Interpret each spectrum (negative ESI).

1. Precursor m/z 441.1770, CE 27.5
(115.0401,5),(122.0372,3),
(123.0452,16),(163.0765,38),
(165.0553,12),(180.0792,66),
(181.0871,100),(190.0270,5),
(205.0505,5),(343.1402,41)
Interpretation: Ion C21H29O10-, likely [M-H]- of C21H30O10; structure open. Estimated probability 0.95.
Peak formulas, by exact mass: 343.1402 = C16H23O8- loss of C5H6O2; 205.0505 = C11H9O4-; 181.0871 = C10H13O3-; 180.0792 = C10H12O3-•; 165.0553 = C9H9O3-; 163.0765 = C10H11O2-; 123.0452 = C7H7O2-; 115.0401 = C5H7O3-

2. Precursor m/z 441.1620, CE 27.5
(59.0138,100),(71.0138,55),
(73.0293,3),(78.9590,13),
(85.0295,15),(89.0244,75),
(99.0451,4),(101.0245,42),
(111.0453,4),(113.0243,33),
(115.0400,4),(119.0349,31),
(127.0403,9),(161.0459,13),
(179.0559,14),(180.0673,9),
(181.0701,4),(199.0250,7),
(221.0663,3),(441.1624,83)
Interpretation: Ion C17H29O13-, likely [M-H]- of C17H30O13; structure open. Estimated probability 0.96.
Peak formulas, by exact mass: 441.1624 = C17H29O13- (precursor); 199.0250 = C8H7O6-; 179.0559 = C6H11O6-; 161.0459 = C6H9O5-; 127.0403 = C6H7O3-; 119.0349 = C4H7O4-; 113.0243 = C5H5O3-; 111.0453 = C6H7O2-; 101.0245 = C4H5O3-; 89.0244 = C3H5O3-; 85.0295 = C4H5O2-; 71.0138 = C3H3O2-; 59.0138 = C2H3O2-

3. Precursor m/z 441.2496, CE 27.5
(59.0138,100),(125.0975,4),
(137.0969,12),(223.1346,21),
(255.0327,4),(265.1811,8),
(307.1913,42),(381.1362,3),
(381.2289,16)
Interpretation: Best ion formula, uncertain: C23H37O8-. Estimated probability 0.89.
Peak formulas, by exact mass: 381.2289 = C21H33O6- loss of C2H4O2; 307.1913 = C18H27O4- loss of C5H10O4; 265.1811 = C16H25O3- loss of C7H12O5; 223.1346 = C13H19O3-; 137.0969 = C9H13O-; 59.0138 = C2H3O2-

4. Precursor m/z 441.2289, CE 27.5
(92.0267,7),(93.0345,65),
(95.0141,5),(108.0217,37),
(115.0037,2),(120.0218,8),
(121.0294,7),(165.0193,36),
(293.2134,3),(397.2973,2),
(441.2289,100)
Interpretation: Best ion formula, uncertain: C26H33O6-. Estimated probability 0.81.
Peak formulas, by exact mass: 441.2289 = C26H33O6- (precursor); 293.2134 = C18H29O3- loss of C8H4O3; 165.0193 = C8H5O4-; 121.0294 = C7H5O2-; 120.0218 = C7H4O2-•; 108.0217 = C6H4O2-•; 95.0141 = C5H3O2-; 93.0345 = C6H5O-; 92.0267 = C6H4O-•
Possible structures for C26H34O6 [M-H]- (probability): 4-[12-(4-carboxyphenoxy)dodecoxy]benzoic acid, O=C(O)c1ccc(OCCCCCCCCCCCCOc2ccc(C(=O)O)cc2)cc1 (14%); not listed (86%)

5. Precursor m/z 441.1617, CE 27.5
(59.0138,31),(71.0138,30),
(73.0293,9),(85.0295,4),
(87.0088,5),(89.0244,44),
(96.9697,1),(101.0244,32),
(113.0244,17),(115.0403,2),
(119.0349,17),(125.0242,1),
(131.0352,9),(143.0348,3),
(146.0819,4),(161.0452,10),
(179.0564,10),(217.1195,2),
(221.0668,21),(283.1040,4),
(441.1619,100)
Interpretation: Ion C17H29O13-, likely [M-H]- of C17H30O13; structure open. Estimated probability 0.97.
Peak formulas, by exact mass: 441.1619 = C17H29O13- (precursor); 283.1040 = C10H19O9- loss of C7H10O4; 221.0668 = C8H13O7-; 179.0564 = C6H11O6-; 161.0452 = C6H9O5-; 143.0348 = C6H7O4-; 131.0352 = C5H7O4-; 119.0349 = C4H7O4-; 113.0244 = C5H5O3-; 101.0244 = C4H5O3-; 89.0244 = C3H5O3-; 87.0088 = C3H3O3-; 85.0295 = C4H5O2-; 73.0293 = C3H5O2-; 71.0138 = C3H3O2-; 59.0138 = C2H3O2-

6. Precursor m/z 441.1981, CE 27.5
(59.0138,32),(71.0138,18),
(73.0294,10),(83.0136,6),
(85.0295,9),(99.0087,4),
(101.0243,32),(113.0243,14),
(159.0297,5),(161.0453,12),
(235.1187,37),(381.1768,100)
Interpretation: The ion is C18H33O12-. Estimated probability 1.00.
Peak formulas, by exact mass: 381.1768 = C16H29O10- loss of C2H4O2; 235.1187 = C10H19O6-; 161.0453 = C6H9O5-; 159.0297 = C6H7O5-; 113.0243 = C5H5O3-; 101.0243 = C4H5O3-; 85.0295 = C4H5O2-; 83.0136 = C4H3O2-; 73.0294 = C3H5O2-; 71.0138 = C3H3O2-; 59.0138 = C2H3O2-

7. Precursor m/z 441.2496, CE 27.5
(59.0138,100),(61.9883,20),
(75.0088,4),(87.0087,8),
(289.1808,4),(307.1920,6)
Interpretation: The ion is C23H37O8-. Estimated probability 0.96.
Peak formulas, by exact mass: 307.1920 = C18H27O4- loss of C5H10O4; 289.1808 = C18H25O3- loss of C5H12O5; 87.0087 = C3H3O3-; 75.0088 = C2H3O3-; 59.0138 = C2H3O2-

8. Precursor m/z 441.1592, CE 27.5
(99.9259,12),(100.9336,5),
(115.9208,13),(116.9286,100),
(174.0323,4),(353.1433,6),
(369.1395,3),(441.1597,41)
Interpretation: Not annotated.

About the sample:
Study organism: Coptis chinensis
MS platform: Q Exactive
Project: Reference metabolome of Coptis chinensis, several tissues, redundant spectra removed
